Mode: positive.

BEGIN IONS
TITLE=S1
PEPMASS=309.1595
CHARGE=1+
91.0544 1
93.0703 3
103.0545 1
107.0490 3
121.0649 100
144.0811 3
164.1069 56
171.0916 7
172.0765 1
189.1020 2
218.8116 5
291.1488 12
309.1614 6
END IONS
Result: C19H21N2O2+; most likely C19H20N2O2 as [M+H]+. No structure assigned. Confidence 0.95. RT = 3.0 min.
Peak formulas, by exact mass: 121.0649 C8H9O+; 164.1069 C10H14NO+; 171.0916 C11H11N2+; 291.1488 C19H19N2O+; 309.1614 C19H21N2O2+ (precursor)

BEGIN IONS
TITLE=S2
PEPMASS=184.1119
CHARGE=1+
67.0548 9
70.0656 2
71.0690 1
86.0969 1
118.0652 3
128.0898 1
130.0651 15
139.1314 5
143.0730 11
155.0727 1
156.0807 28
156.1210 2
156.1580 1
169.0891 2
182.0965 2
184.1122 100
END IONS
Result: Ion formula C13H14N+; adduct and structure open. Confidence 0.99. RT = 2.3 min.
Peak formulas, by exact mass: 67.0548 C5H7+; 70.0656 C4H8N+; 118.0652 C8H8N+; 130.0651 C9H8N+; 143.0730 C10H9N+•; 156.0807 C11H10N+; 184.1122 C13H14N+ (precursor)

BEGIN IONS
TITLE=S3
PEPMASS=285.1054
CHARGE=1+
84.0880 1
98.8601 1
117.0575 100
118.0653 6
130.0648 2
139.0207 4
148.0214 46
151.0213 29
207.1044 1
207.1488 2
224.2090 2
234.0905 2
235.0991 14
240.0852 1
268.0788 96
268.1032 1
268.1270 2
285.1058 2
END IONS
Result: C16H17N2OS+; most likely C16H16N2OS as [M+H]+. No structure assigned. Confidence 0.91. RT = 3.0 min.
Peak formulas, by exact mass: 117.0575 C8H7N+•; 118.0653 C8H8N+; 139.0207 C7H7OS+; 148.0214 C8H6NS+; 151.0213 C8H7OS+; 235.0991 C16H13NO+•; 268.0788 C16H14NOS+; 285.1058 C16H17N2OS+ (precursor)

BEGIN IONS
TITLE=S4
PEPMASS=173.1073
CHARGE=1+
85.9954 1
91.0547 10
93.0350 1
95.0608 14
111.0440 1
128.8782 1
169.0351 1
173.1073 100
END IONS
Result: Ion formula C11H13N2+; adduct and structure open. Confidence 1.00. RT = 1.5 min.
Peak formulas, by exact mass: 91.0547 C7H7+; 95.0608 C5H7N2+; 173.1073 C11H13N2+ (precursor)

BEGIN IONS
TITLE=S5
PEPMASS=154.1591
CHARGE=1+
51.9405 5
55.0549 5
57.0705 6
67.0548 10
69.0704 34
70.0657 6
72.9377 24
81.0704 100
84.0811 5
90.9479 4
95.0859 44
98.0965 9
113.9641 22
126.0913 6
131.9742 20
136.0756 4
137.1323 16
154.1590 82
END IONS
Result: Ion formula C10H20N+; adduct and structure open. May be an in-source fragment. Confidence 1.00. RT = 2.8 min.
Peak formulas, by exact mass: 55.0549 C4H7+; 57.0705 C4H9+; 67.0548 C5H7+; 69.0704 C5H9+; 70.0657 C4H8N+; 81.0704 C6H9+; 84.0811 C5H10N+; 95.0859 C7H11+; 98.0965 C6H12N+; 137.1323 C10H17+; 154.1590 C10H20N+ (precursor)

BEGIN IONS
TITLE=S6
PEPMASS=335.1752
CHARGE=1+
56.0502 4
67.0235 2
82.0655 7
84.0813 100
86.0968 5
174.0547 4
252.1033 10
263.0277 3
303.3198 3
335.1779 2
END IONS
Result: C21H23N2O2+; most likely C21H22N2O2 as [M+H]+. No structure assigned. Confidence 0.91. RT = 3.1 min.
Peak formulas, by exact mass: 82.0655 C5H8N+; 84.0813 C5H10N+; 86.0968 C5H12N+; 335.1779 C21H23N2O2+ (precursor)

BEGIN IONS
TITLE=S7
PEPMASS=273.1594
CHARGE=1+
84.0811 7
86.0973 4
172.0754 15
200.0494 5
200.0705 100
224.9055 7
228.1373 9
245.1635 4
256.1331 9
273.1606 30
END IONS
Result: Ion formula probably C16H21N2O2+. Confidence 0.71. RT = 3.4 min.
Peak formulas, by exact mass: 84.0811 C5H10N+; 86.0973 C5H12N+; 172.0754 C11H10NO+; 200.0705 C12H10NO2+; 256.1331 C16H18NO2+; 273.1606 C16H21N2O2+ (precursor)

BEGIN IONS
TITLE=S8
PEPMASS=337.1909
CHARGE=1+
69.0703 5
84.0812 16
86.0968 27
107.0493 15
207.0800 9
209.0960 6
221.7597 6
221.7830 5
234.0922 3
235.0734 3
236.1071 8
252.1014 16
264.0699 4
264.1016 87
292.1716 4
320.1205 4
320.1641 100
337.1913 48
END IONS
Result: Ion formula C21H25N2O2+; adduct and structure open. Confidence 0.99. RT = 3.1 min.
Peak formulas, by exact mass: 69.0703 C5H9+; 84.0812 C5H10N+; 86.0968 C5H12N+; 107.0493 C7H7O+; 207.0800 C15H11O+; 209.0960 C15H13O+; 236.1071 C16H14NO+; 252.1014 C16H14NO2+; 264.1016 C17H14NO2+; 320.1641 C21H22NO2+; 337.1913 C21H25N2O2+ (precursor)

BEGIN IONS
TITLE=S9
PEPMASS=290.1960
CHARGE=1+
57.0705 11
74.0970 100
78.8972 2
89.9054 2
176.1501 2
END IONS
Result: Ion formula C14H28NO5+; adduct and structure open. Confidence 0.95. RT = 2.5 min.
Peak formulas, by exact mass: 57.0705 C4H9+; 74.0970 C4H12N+

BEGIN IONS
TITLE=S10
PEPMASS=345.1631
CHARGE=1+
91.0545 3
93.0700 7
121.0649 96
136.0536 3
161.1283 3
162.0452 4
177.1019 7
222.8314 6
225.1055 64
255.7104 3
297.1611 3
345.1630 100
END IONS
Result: Ion formula C19H25N2O2S+; adduct and structure open. Confidence 0.99. RT = 2.8 min.
Peak formulas, by exact mass: 93.0700 C7H9+; 121.0649 C8H9O+; 177.1019 C10H13N2O+; 225.1055 C11H17N2OS+; 345.1630 C19H25N2O2S+ (precursor)

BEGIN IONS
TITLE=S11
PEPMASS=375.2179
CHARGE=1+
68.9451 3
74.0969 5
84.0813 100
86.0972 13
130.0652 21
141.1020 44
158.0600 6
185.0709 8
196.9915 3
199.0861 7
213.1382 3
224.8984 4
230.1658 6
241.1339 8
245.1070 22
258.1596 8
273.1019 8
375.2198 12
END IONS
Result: C23H27N4O+; most likely C23H26N4O as [M+H]+. No structure assigned. Confidence 0.97. RT = 3.4 min.
Peak formulas, by exact mass: 74.0969 C4H12N+; 84.0813 C5H10N+; 86.0972 C5H12N+; 130.0652 C9H8N+; 141.1020 C7H13N2O+; 158.0600 C10H8NO+; 185.0709 C11H9N2O+; 199.0861 C12H11N2O+; 230.1658 C14H20N3+; 241.1339 C15H17N2O+; 245.1070 C17H13N2+; 258.1596 C15H20N3O+; 273.1019 C18H13N2O+; 375.2198 C23H27N4O+ (precursor)
Ranked candidates for C23H26N4O [M+H]+: 0.12 NCCCCCNC(=O)C(c1c[nH]c2ccccc12)c1c[nH]c2ccccc12 (in silico); 0.88 none of these

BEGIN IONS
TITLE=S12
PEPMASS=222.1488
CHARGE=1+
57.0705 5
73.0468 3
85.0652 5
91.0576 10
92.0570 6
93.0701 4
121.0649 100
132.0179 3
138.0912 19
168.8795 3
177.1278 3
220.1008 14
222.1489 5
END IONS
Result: Neutral formula C13H19NO2 ([M+H]+); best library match C5:0 Tyramine, SMILES CCCCC(=O)NCCc1ccc(O)cc1. RT = 3.2 min.
Peak formulas, by exact mass: 57.0705 C4H9+; 85.0652 C5H9O+; 93.0701 C7H9+; 121.0649 C8H9O+; 138.0912 C8H12NO+; 222.1489 C13H20NO2+ (precursor)

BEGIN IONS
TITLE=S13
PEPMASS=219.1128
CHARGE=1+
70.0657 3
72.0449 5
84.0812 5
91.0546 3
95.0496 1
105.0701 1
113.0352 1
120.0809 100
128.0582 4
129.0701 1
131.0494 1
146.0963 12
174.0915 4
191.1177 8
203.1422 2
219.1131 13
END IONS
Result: Level 3: related to the [M+H-H2O]+ ion of Prolylyphenylalanine, O=C(O)C(Cc1ccccc1)N=C(O)C1CCCN1, with -C2H2 (-26.0157 Da). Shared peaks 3, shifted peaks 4. That gives C12H15N2O2+. Treat the relationship as a lead only. RT = 2.1 min.
Peak formulas, by exact mass: 70.0657 C4H8N+; 72.0449 C3H6NO+; 120.0809 C8H10N+; 131.0494 C9H7O+; 146.0963 C10H12N+; 191.1177 C11H15N2O+; 219.1131 C12H15N2O2+ (precursor)

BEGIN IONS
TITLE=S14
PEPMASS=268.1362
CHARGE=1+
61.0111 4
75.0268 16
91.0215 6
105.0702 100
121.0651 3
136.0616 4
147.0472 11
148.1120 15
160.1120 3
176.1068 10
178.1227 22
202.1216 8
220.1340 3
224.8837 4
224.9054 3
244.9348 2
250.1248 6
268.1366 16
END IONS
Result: Ion formula probably C14H22NO2S+. Confidence 0.51. RT = 2.7 min.
Peak formulas, by exact mass: 61.0111 C2H5S+; 75.0268 C3H7S+; 91.0215 C3H7OS+; 105.0702 C8H9+; 147.0472 C6H11O2S+; 148.1120 C10H14N+; 176.1068 C11H14NO+; 178.1227 C11H16NO+; 268.1366 C14H22NO2S+ (precursor)

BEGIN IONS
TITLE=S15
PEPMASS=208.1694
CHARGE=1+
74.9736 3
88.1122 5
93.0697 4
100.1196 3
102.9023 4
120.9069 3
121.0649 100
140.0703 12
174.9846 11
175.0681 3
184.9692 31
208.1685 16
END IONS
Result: Ion formula C13H22NO+; adduct and structure open. Confidence 1.00. RT = 2.4 min.
Peak formulas, by exact mass: 88.1122 C5H14N+; 93.0697 C7H9+; 121.0649 C8H9O+; 208.1685 C13H22NO+ (precursor)

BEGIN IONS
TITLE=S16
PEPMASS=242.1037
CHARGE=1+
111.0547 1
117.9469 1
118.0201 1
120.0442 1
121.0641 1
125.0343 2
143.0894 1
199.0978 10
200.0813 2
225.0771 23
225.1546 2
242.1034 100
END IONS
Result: C12H12N5O+; most likely C12H11N5O as [M+H]+. No structure assigned. Confidence 0.99. RT = 2.8 min.
Peak formulas, by exact mass: 111.0547 C5H7N2O+; 121.0641 C8H9O+; 199.0978 C11H11N4+; 200.0813 C11H10N3O+; 225.0771 C12H9N4O+; 242.1034 C12H12N5O+ (precursor)
Ranked candidates for C12H11N5O [M+H]+: 0.22 Peldesine, Nc1nc(=O)c2[nH]cc(Cc3cccnc3)c2[nH]1; 0.78 none of these

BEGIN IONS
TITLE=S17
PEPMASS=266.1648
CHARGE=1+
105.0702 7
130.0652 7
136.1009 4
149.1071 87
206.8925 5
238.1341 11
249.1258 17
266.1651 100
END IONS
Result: Ion formula C17H20N3+; adduct and structure open. Confidence 0.98. RT = 3.2 min.
Peak formulas, by exact mass: 105.0702 C8H9+; 130.0652 C9H8N+; 149.1071 C9H13N2+; 238.1341 C15H16N3+; 266.1651 C17H20N3+ (precursor)

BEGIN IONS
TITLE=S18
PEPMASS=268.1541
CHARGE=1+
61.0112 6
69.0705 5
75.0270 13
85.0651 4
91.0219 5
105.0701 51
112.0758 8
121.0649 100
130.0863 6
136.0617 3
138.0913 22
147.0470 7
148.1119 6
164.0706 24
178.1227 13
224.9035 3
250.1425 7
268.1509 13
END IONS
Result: C14H22NO4+; most likely C14H21NO4 as [M+H]+. No structure assigned. Class: Phenols. Confidence 0.97. RT = 2.5 min.
Peak formulas, by exact mass: 69.0705 C5H9+; 85.0651 C5H9O+; 105.0701 C8H9+; 112.0758 C6H10NO+; 121.0649 C8H9O+; 130.0863 C6H12NO2+; 138.0913 C8H12NO+; 148.1119 C10H14N+; 164.0706 C9H10NO2+; 178.1227 C11H16NO+
Ranked candidates for C14H21NO4 [M+H]+: 0.22 CC(C)(CO)C(O)C(=O)NCCc1ccc(O)cc1 (in silico); 0.78 none of these

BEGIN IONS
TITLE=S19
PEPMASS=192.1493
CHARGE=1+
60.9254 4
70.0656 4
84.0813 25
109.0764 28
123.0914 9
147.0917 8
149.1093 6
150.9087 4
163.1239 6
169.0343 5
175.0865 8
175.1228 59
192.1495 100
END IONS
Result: C11H18N3+; most likely C11H17N3 as [M+H]+. No structure assigned. Confidence 0.99. RT = 0.6 min.
Peak formulas, by exact mass: 70.0656 C4H8N+; 84.0813 C5H10N+; 109.0764 C6H9N2+; 123.0914 C7H11N2+; 147.0917 C9H11N2+; 163.1239 C10H15N2+; 175.1228 C11H15N2+; 192.1495 C11H18N3+ (precursor)

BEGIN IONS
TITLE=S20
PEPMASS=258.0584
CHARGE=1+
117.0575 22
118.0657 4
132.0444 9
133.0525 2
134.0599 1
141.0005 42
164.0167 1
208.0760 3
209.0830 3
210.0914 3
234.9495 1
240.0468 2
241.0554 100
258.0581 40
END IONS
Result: C14H12NO2S+; most likely C14H11NO2S as [M+H]+. No structure assigned. Confidence 0.93. RT = 3.1 min.
Peak formulas, by exact mass: 117.0575 C8H7N+•; 118.0657 C8H8N+; 132.0444 C8H6NO+; 141.0005 C6H5O2S+; 241.0554 C14H11NOS+•; 258.0581 C14H12NO2S+ (precursor)
Ranked candidates for C14H11NO2S [M+H]+: 0.21 O=S(c1ccc(O)cc1)c1c[nH]c2ccccc12 (in silico); 0.79 none of these

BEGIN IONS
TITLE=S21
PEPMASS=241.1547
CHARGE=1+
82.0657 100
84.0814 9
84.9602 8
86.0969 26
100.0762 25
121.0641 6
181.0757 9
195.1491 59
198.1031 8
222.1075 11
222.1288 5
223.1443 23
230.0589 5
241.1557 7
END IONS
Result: Ion formula C12H21N2O3+; adduct and structure open. Class: Carboxylic acids and derivatives. Confidence 1.00. RT = 2.0 min.
Peak formulas, by exact mass: 82.0657 C5H8N+; 84.0814 C5H10N+; 86.0969 C5H12N+; 100.0762 C5H10NO+; 121.0641 C8H9O+; 195.1491 C11H19N2O+; 223.1443 C12H19N2O2+; 241.1557 C12H21N2O3+ (precursor)

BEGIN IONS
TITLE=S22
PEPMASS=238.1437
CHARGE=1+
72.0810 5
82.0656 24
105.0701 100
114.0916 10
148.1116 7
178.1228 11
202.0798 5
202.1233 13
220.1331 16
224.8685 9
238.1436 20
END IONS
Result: C13H20NO3+; most likely C13H19NO3 as [M+H]+. No structure assigned. Confidence 0.92. RT = 1.2 min.
Peak formulas, by exact mass: 72.0810 C4H10N+; 82.0656 C5H8N+; 105.0701 C8H9+; 114.0916 C6H12NO+; 148.1116 C10H14N+; 178.1228 C11H16NO+; 202.1233 C13H16NO+; 220.1331 C13H18NO2+; 238.1436 C13H20NO3+ (precursor)

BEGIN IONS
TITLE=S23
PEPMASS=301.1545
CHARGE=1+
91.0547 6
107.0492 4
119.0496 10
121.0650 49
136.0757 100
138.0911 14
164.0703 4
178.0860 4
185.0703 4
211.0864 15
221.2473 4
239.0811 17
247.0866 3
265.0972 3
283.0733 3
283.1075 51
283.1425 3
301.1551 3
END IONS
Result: C17H21N2O3+; most likely C17H20N2O3 as [M+H]+. No structure assigned. Class: Carboxylic acids and derivatives. Confidence 1.00. RT = 2.0 min.
Peak formulas, by exact mass: 91.0547 C7H7+; 119.0496 C8H7O+; 121.0650 C8H9O+; 136.0757 C8H10NO+; 138.0911 C8H12NO+; 178.0860 C10H12NO2+; 211.0864 C13H11N2O+; 239.0811 C14H11N2O2+; 301.1551 C17H21N2O3+ (precursor)
Ranked candidates for C17H20N2O3 [M+H]+: 0.22 NC(Cc1ccc(O)cc1)C(=O)NCCc1ccc(O)cc1 (in silico); 0.78 none of these

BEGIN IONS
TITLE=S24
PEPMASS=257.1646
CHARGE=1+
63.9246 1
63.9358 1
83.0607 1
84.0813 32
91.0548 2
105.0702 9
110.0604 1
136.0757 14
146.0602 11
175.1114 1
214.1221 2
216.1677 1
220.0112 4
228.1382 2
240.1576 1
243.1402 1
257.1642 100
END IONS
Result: C16H21N2O+; most likely C16H20N2O as [M+H]+. No structure assigned. Confidence 0.73. RT = 3.2 min.
Peak formulas, by exact mass: 84.0813 C5H10N+; 91.0548 C7H7+; 105.0702 C8H9+; 110.0604 C6H8NO+; 136.0757 C8H10NO+; 146.0602 C9H8NO+; 214.1221 C14H16NO+; 228.1382 C15H18NO+; 257.1642 C16H21N2O+ (precursor)

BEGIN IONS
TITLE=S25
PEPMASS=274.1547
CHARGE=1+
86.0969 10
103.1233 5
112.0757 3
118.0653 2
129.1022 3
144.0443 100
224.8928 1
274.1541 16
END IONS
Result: C15H20N3O2+; most likely C15H19N3O2 as [M+H]+. No structure assigned. Class: Indoles and derivatives. Confidence 1.00. RT = 2.6 min.
Peak formulas, by exact mass: 86.0969 C5H12N+; 103.1233 C5H15N2+; 144.0443 C9H6NO+; 274.1541 C15H20N3O2+ (precursor)
Ranked candidates for C15H19N3O2 [M+H]+: 0.23 NCCCCCNC(=O)C(=O)c1c[nH]c2ccccc12 (in silico); 0.77 none of these

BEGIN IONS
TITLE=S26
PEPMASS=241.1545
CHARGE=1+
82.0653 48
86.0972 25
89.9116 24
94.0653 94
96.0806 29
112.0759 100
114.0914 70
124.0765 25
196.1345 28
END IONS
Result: Ion formula C12H21N2O3+; adduct and structure open. Confidence 0.97. RT = 2.9 min.
Peak formulas, by exact mass: 82.0653 C5H8N+; 86.0972 C5H12N+; 94.0653 C6H8N+; 96.0806 C6H10N+; 112.0759 C6H10NO+; 114.0914 C6H12NO+; 124.0765 C7H10NO+

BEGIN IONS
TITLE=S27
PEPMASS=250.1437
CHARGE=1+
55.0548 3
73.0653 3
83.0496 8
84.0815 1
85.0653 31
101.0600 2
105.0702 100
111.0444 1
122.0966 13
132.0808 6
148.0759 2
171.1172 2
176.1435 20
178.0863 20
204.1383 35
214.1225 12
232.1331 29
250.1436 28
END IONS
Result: Ion formula C14H20NO3+; adduct and structure open. Confidence 1.00. RT = 3.0 min.
Peak formulas, by exact mass: 83.0496 C5H7O+; 85.0653 C5H9O+; 105.0702 C8H9+; 122.0966 C8H12N+; 132.0808 C9H10N+; 176.1435 C12H18N+; 178.0863 C10H12NO2+; 204.1383 C13H18NO+; 214.1225 C14H16NO+; 232.1331 C14H18NO2+; 250.1436 C14H20NO3+ (precursor)

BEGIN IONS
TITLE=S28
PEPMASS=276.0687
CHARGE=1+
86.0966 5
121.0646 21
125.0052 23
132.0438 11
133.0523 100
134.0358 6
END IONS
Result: Ion formula probably C14H14NO3S+. Confidence 0.85. RT = 2.4 min.
Peak formulas, by exact mass: 121.0646 C8H9O+; 125.0052 C6H5OS+; 132.0438 C8H6NO+; 133.0523 C8H7NO+•

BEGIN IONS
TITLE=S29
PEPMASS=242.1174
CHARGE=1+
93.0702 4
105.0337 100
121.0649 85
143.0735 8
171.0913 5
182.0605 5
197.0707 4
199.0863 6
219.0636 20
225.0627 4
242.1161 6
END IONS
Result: Ion formula C15H16NO2+; adduct and structure open. Confidence 1.00. RT = 3.4 min.
Peak formulas, by exact mass: 93.0702 C7H9+; 105.0337 C7H5O+; 121.0649 C8H9O+; 182.0605 C12H8NO+; 242.1161 C15H16NO2+ (precursor)

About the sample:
Organism: Escherichia coli
Instrument: Q Exactive HF
Preparation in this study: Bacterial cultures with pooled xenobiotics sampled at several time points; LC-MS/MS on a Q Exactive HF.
Time: time point 9
Method: Q Exactive HF
Study: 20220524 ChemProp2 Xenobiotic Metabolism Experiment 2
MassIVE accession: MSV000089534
